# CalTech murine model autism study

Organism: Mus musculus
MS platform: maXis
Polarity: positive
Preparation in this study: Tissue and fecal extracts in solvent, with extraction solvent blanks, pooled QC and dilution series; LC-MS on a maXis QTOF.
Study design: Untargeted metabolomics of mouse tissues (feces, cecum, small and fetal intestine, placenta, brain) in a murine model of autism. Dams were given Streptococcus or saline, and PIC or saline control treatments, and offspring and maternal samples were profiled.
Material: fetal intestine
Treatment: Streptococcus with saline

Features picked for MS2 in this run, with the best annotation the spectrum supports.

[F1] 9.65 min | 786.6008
786.6030 263 C44H85NO8P+ (precursor)
784.5848 85
185.0770 68
184.0735 999 C5H15NO4P+
ID: Lipid: PC 36:2 (C44H84NO8P, [M+H]+).

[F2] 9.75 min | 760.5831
760.5839 349 C42H83NO8P+ (precursor)
758.5709 129
185.0762 57
184.0745 999 C5H15NO4P+
ID: Level 3: PC 34:1 | C42H82NO8P | [M+H]+.

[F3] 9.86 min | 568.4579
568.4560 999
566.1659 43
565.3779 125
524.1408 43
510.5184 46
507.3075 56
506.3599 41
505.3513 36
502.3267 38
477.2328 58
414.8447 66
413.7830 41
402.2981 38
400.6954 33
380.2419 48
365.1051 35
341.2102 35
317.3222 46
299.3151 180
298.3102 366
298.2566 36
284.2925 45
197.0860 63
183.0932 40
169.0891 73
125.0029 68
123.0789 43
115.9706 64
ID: No annotation.

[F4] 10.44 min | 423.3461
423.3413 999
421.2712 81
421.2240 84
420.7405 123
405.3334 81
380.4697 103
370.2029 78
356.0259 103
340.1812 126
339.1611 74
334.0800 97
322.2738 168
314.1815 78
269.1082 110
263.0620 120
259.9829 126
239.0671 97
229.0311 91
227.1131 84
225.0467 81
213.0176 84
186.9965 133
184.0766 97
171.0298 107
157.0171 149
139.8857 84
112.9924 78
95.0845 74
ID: Unassigned.

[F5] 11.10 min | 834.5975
834.5981 187 C48H85NO8P+ (precursor)
653.5575 47
651.5391 61
185.0760 53
184.0740 999 C5H15NO4P+
ID: phosphatidylcholine; PC 40:6; C48H84NO8P; [M+H]+.

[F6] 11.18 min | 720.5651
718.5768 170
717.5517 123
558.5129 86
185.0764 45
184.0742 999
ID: Unknown.

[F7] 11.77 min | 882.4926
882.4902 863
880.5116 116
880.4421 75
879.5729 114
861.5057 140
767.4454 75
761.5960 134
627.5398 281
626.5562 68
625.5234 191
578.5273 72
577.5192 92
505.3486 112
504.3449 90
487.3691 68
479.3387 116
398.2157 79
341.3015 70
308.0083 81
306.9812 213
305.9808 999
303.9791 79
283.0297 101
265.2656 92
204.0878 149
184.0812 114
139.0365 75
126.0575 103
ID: Unassigned.

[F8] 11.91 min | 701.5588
701.5582 345 C39H78N2O6P+ (precursor)
699.4681 44
698.9636 145
698.4496 106
185.0815 73
184.0737 999 C5H15NO4P+
ID: Lipid: SM 34:2;O2 (C39H77N2O6P, [M+H]+). Sum composition; the individual chains are not resolved.
